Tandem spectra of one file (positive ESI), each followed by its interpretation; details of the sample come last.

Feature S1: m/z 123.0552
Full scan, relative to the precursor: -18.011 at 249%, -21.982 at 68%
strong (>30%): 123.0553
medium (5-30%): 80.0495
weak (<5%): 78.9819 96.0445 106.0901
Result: Ion C6H7N2O+, likely [M+H]+ of C6H6N2O; structure open. RT 7.6 min. CE 40.
Candidates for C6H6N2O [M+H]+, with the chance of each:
- Nicotinamide, NC(=O)c1cccnc1 (0.30)
- Isonicotinamide, NC(=O)c1ccncc1 (0.30)
- not listed (0.40)
Annotated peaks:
- 123.0553: C6H7N2O+ precursor
- 96.0445: C5H6NO+
- 80.0495: C5H6N+

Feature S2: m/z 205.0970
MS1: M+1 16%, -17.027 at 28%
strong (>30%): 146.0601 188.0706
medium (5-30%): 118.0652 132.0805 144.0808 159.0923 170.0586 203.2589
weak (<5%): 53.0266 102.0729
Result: [M+H]+, C11H12N2O2, NC(Cc1c[nH]c2ccccc12)C(=O)O, Tryptophan [level 2] Ambiguous: O=C(O)CNCc1c[nH]c2ccccc12 fits too. RT 7.6 min. CE 40.
Annotated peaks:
- 188.0706: C11H10NO2+
- 159.0923: C10H11N2+
- 146.0601: C9H8NO+
- 144.0808: C10H10N+
- 132.0805: C9H10N+
- 118.0652: C8H8N+

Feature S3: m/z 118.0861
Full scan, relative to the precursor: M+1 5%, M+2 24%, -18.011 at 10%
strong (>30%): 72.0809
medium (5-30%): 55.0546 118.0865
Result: The ion is C5H12NO2+. Class: Carboxylic acids and derivatives. RT 7.8 min. CE 40.
Annotated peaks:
- 118.0865: C5H12NO2+ precursor
- 72.0809: C4H10N+
- 55.0546: C4H7+

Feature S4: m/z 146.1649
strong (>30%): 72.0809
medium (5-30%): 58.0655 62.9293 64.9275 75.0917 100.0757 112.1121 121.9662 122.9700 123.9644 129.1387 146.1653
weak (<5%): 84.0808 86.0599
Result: [M+H]+ of C7H19N3: spermidine, NCCCCNCCCN, or an isomer much like it. Class: Organonitrogen compounds. RT 7.8 min. CE 40.
Candidates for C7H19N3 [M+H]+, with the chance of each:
- spermidine, NCCCCNCCCN (0.46)
- not listed (0.54)
Annotated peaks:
- 146.1653: C7H20N3+ precursor
- 129.1387: C7H17N2+
- 75.0917: C3H11N2+
- 72.0809: C4H10N+
- 58.0655: C3H8N+

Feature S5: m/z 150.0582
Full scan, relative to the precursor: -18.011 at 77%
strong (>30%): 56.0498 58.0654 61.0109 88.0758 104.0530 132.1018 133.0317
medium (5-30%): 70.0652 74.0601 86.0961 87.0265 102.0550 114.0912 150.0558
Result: Formula C5H11NO2S, ion [M+H]+. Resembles Methionine (CSCCC(N)C(=O)O) but not peak for peak; possibly an isomer. RT 7.9 min. CE 40.
Annotated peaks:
- 133.0317: C5H9O2S+
- 104.0530: C4H10NS+
- 102.0550: C4H8NO2+
- 87.0265: C4H7S+
- 74.0601: C3H8NO+
- 61.0109: C2H5S+
- 56.0498: C3H6N+

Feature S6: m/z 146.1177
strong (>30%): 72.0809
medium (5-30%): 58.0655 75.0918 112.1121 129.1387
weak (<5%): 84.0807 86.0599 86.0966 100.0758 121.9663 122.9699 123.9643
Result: The ion is C7H16NO2+. RT 7.9 min. CE 40.
Annotated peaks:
- 86.0966: C5H12N+
- 84.0807: C5H10N+
- 72.0809: C4H10N+
- 58.0655: C3H8N+

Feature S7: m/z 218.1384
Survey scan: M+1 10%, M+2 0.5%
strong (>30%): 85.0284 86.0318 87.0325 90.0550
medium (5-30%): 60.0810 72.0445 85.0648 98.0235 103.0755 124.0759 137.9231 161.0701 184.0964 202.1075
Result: The ion is C10H20NO4+. RT 7.9 min. CE 40.
Annotated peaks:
- 202.1075: C9H16NO4+
- 184.0964: C9H14NO3+
- 124.0759: C7H10NO+
- 103.0755: C5H11O2+
- 98.0235: C4H4NO2+
- 90.0550: C3H8NO2+
- 85.0648: C5H9O+
- 85.0284: C4H5O2+
- 72.0445: C3H6NO+
- 60.0810: C3H10N+

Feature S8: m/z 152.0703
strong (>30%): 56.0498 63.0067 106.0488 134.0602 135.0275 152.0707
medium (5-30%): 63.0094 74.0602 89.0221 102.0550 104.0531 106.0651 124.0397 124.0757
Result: The ion is C8H10NO2+. RT 8.0 min. CE 40.
Annotated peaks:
- 152.0707: C8H10NO2+ precursor
- 134.0602: C8H8NO+
- 124.0757: C7H10NO+
- 124.0397: C6H6NO2+
- 106.0651: C7H8N+
- 102.0550: C4H8NO2+
- 56.0498: C3H6N+

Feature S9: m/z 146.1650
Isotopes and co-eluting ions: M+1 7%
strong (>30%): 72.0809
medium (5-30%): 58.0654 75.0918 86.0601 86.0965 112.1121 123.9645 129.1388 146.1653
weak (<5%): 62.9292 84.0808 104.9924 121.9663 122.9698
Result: [M+H]+, C7H19N3, NCCCCNCCCN, spermidine [level 2]. RT 8.0 min. CE 40.
Annotated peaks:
- 146.1653: C7H20N3+ precursor
- 129.1388: C7H17N2+
- 75.0918: C3H11N2+
- 72.0809: C4H10N+
- 58.0654: C3H8N+

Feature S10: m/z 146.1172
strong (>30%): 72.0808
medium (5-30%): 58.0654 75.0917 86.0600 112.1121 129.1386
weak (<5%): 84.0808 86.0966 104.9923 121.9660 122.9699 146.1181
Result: The ion is C7H16NO2+. RT 8.1 min. CE 40.
Annotated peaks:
- 146.1181: C7H16NO2+ precursor
- 86.0600: C4H8NO+
- 84.0808: C5H10N+
- 72.0808: C4H10N+
- 58.0654: C3H8N+

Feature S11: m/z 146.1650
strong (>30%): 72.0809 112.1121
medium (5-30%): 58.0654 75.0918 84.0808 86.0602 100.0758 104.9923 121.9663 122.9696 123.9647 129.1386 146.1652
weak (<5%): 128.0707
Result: spermidine, C7H19N3, [M+H]+, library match (level 2). SMILES C(CN)CNCCCCN Stereochemistry is not determined. RT 8.2 min. CE 40.
Annotated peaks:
- 146.1652: C7H20N3+ precursor
- 129.1386: C7H17N2+
- 75.0918: C3H11N2+
- 72.0809: C4H10N+
- 58.0654: C3H8N+

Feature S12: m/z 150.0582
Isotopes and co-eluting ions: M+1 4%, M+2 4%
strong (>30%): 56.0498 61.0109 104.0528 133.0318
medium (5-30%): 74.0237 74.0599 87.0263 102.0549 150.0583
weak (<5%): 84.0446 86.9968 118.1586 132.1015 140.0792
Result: Putatively Methionine (C5H11NO2S, [M+H]+): CSCCC(N)C(=O)O. RT 8.3 min. CE 40.
Annotated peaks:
- 150.0583: C5H12NO2S+ precursor
- 133.0318: C5H9O2S+
- 104.0528: C4H10NS+
- 102.0549: C4H8NO2+
- 87.0263: C4H7S+
- 84.0446: C4H6NO+
- 74.0599: C3H8NO+
- 74.0237: C2H4NO2+
- 61.0109: C2H5S+
- 56.0498: C3H6N+

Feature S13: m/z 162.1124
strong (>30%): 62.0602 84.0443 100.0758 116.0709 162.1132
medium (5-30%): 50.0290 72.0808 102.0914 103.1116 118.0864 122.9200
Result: The ion is C7H16NO3+. RT 8.3 min. CE 40.
Annotated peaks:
- 162.1132: C7H16NO3+ precursor
- 118.0864: C5H12NO2+
- 116.0709: C5H10NO2+
- 103.1116: C6H15O+
- 102.0914: C5H12NO+
- 100.0758: C5H10NO+
- 84.0443: C4H6NO+
- 72.0808: C4H10N+
- 62.0602: C2H8NO+

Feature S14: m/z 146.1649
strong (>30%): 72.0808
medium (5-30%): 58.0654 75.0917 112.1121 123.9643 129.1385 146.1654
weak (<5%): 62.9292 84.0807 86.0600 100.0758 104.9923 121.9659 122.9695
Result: spermidine, C7H19N3, [M+H]+, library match (level 2). SMILES C(CCN)NCCCCN. RT 8.4 min. CE 40.
Annotated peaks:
- 146.1654: C7H20N3+ precursor
- 129.1385: C7H17N2+
- 75.0917: C3H11N2+
- 72.0808: C4H10N+
- 58.0654: C3H8N+

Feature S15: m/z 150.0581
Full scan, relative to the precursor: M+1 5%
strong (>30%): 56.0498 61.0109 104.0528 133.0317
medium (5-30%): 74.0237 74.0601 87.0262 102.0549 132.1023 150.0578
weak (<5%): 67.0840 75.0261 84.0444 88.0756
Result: Putatively Methionine (C5H11NO2S, [M+H]+): CSCCC(N)C(=O)O. RT 8.5 min. CE 40.
Annotated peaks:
- 150.0578: C5H12NO2S+ precursor
- 133.0317: C5H9O2S+
- 104.0528: C4H10NS+
- 102.0549: C4H8NO2+
- 87.0262: C4H7S+
- 84.0444: C4H6NO+
- 74.0601: C3H8NO+
- 74.0237: C2H4NO2+
- 61.0109: C2H5S+
- 56.0498: C3H6N+

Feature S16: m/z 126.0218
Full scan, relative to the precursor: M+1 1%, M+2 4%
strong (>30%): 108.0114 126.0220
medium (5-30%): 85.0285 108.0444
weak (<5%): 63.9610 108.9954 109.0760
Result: Best structure, with high confidence: Taurine, NCCS(=O)(=O)O (C2H7NO3S, [M+H]+). RT 8.5 min. CE 40.
Candidates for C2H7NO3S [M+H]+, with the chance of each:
- Taurine, NCCS(=O)(=O)O (0.92)
- not listed (0.08)
Annotated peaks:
- 126.0220: C2H8NO3S+ precursor
- 108.0114: C2H6NO2S+

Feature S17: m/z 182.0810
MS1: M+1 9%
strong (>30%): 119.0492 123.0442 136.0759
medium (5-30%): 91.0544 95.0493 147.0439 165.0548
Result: Putatively Tyrosine (C9H11NO3, [M+H]+): NC(Cc1ccc(O)cc1)C(=O)O A positional isomer or stereoisomer could give the same spectrum. RT 8.6 min. CE 40.
Annotated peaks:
- 165.0548: C9H9O3+
- 147.0439: C9H7O2+
- 136.0759: C8H10NO+
- 123.0442: C7H7O2+
- 119.0492: C8H7O+
- 95.0493: C6H7O+
- 91.0544: C7H7+

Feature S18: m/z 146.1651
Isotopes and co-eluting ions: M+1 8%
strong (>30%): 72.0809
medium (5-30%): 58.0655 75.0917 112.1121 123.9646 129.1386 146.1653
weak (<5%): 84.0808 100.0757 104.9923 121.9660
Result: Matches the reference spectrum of spermidine. Formula C7H19N3, ion [M+H]+, structure NCCCCNCCCN. RT 8.6 min. CE 40.
Annotated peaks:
- 146.1653: C7H20N3+ precursor
- 129.1386: C7H17N2+
- 75.0917: C3H11N2+
- 72.0809: C4H10N+
- 58.0655: C3H8N+

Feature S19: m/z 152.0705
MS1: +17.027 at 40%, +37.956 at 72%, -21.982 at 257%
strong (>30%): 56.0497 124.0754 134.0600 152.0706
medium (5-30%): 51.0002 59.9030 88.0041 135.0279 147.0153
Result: The ion is C8H10NO2+. RT 8.6 min. CE 40.
Candidates, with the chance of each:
- pyridoxine, Cc1ncc(CO)c(CO)c1O as [M+H-H2O]+ (0.30)
- 4-methyl-3,4-dihydropyridine-3,5-dicarbaldehyde, CC1C(C=O)=CN=CC1C=O as [M+H]+ (0.06)
- 2-Amino-3-methylbenzoic acid, Cc1cccc(C(=O)O)c1N as [M+H]+ (0.05)
- not listed (0.59)
Annotated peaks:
- 152.0706: C8H10NO2+ precursor
- 134.0600: C8H8NO+
- 124.0754: C7H10NO+
- 56.0497: C3H6N+

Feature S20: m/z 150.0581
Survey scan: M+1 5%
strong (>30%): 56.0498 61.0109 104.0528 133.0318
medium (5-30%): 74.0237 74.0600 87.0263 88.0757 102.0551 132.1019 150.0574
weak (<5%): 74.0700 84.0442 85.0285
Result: Neutral formula C5H11NO2S ([M+H]+); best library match Methionine, SMILES CSCCC(N)C(=O)O. Isomers are not excluded. RT 8.7 min. CE 40.
Annotated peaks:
- 150.0574: C5H12NO2S+ precursor
- 133.0318: C5H9O2S+
- 104.0528: C4H10NS+
- 102.0551: C4H8NO2+
- 87.0263: C4H7S+
- 85.0285: C4H5O2+
- 84.0442: C4H6NO+
- 74.0600: C3H8NO+
- 74.0237: C2H4NO2+
- 61.0109: C2H5S+
- 56.0498: C3H6N+

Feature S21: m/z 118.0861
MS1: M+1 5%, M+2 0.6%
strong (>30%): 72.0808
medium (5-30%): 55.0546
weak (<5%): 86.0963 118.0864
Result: The ion is C5H12NO2+. RT 8.7 min. CE 40.
Annotated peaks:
- 118.0864: C5H12NO2+ precursor
- 72.0808: C4H10N+
- 55.0546: C4H7+

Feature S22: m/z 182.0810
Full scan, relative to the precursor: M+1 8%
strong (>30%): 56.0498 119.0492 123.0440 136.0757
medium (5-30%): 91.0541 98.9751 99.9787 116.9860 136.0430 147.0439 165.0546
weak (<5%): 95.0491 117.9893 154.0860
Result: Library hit: Tyrosine; C9H11NO3; [M+H]+; NC(Cc1ccc(O)cc1)C(=O)O. RT 8.8 min. CE 40.
Annotated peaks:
- 165.0546: C9H9O3+
- 147.0439: C9H7O2+
- 136.0757: C8H10NO+
- 123.0440: C7H7O2+
- 119.0492: C8H7O+
- 95.0491: C6H7O+
- 91.0541: C7H7+

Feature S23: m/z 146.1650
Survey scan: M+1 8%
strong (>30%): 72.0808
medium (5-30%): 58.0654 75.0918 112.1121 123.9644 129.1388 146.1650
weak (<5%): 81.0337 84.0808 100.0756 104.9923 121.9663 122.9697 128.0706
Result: [M+H]+ of spermidine (C7H19N3); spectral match. NCCCCNCCCN Regioisomers cannot be ruled out by MS2. RT 8.8 min. CE 40.
Annotated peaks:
- 146.1650: C7H20N3+ precursor
- 129.1388: C7H17N2+
- 75.0918: C3H11N2+
- 72.0808: C4H10N+
- 58.0654: C3H8N+

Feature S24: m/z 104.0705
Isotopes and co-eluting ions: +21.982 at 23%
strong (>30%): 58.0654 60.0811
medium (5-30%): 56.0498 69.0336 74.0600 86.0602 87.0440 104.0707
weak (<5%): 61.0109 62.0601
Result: Ion C4H10NO2+, likely [M+H]+ of C4H9NO2; structure open. RT 8.8 min. CE 40.
Annotated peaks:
- 104.0707: C4H10NO2+ precursor
- 87.0440: C4H7O2+
- 86.0602: C4H8NO+
- 74.0600: C3H8NO+
- 69.0336: C4H5O+
- 60.0811: C3H10N+
- 58.0654: C3H8N+
- 56.0498: C3H6N+

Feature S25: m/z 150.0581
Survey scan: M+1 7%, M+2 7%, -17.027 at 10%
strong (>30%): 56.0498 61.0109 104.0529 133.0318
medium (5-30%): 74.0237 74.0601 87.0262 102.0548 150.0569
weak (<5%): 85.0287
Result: [M+H]+ of Methionine (C5H11NO2S); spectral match. CSCCC(N)C(=O)O. RT 8.9 min. CE 40.
Annotated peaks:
- 150.0569: C5H12NO2S+ precursor
- 133.0318: C5H9O2S+
- 104.0529: C4H10NS+
- 102.0548: C4H8NO2+
- 87.0262: C4H7S+
- 85.0287: C4H5O2+
- 74.0601: C3H8NO+
- 74.0237: C2H4NO2+
- 61.0109: C2H5S+
- 56.0498: C3H6N+

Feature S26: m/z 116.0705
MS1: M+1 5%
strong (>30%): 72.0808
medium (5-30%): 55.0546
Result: The ion is C5H10NO2+. RT 8.9 min. CE 40.
Annotated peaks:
- 72.0808: C4H10N+
- 55.0546: C4H7+

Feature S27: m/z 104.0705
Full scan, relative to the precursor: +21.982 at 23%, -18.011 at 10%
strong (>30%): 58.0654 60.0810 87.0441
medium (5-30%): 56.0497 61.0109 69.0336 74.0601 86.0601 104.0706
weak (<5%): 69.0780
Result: Ion C4H10NO2+, likely [M+H]+ of C4H9NO2; structure open. RT 9.0 min. CE 40.
Annotated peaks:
- 104.0706: C4H10NO2+ precursor
- 87.0441: C4H7O2+
- 86.0601: C4H8NO+
- 74.0601: C3H8NO+
- 69.0336: C4H5O+
- 60.0810: C3H10N+
- 58.0654: C3H8N+
- 56.0497: C3H6N+

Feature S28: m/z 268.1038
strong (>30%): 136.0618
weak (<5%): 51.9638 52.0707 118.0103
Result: The ion is C10H14N5O4+. RT 9.0 min. CE 40.
Candidates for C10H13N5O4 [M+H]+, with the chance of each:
- 2-(hydroxymethyl)-5-(2-imino-1H-purin-9-yl)oxolane-3,4-diol, N=c1nc2c(c[nH]1)ncn2C1OC(CO)C(O)C1O (0.14)
- Adenosine, Nc1ncnc2c1ncn2C1OC(CO)C(O)C1O (0.08)
- Nc1nncc2c1ncn2C1OC(CO)C(O)C1O (0.03)
- not listed (0.75)
Annotated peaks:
- 136.0618: C5H6N5+

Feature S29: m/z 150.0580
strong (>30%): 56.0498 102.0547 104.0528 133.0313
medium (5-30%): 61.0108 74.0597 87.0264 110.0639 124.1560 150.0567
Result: C5H11NO2S, seen as [M+H]+. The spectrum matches Methionine, CSCCC(N)C(=O)O (MSI level 2). RT 9.1 min. CE 40.
Annotated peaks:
- 133.0313: C5H9O2S+
- 104.0528: C4H10NS+
- 102.0547: C4H8NO2+
- 87.0264: C4H7S+
- 74.0597: C3H8NO+
- 61.0108: C2H5S+
- 56.0498: C3H6N+

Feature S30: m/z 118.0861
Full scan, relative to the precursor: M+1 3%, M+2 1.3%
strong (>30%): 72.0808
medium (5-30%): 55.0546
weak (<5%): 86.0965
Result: The ion is C5H12NO2+. RT 9.1 min. CE 40.
Annotated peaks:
- 72.0808: C4H10N+
- 55.0546: C4H7+

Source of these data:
Sample origin: Mus musculus
MS platform: Thermo Q Exactive Plus Orbitrap
Sample: treatment: untreated; genotype: ApoE knockout; material: bone marrow-derived macrophages; chromatography: HILIC; XBridge Amide (100 x 4.6mm, 3.5um)
Study: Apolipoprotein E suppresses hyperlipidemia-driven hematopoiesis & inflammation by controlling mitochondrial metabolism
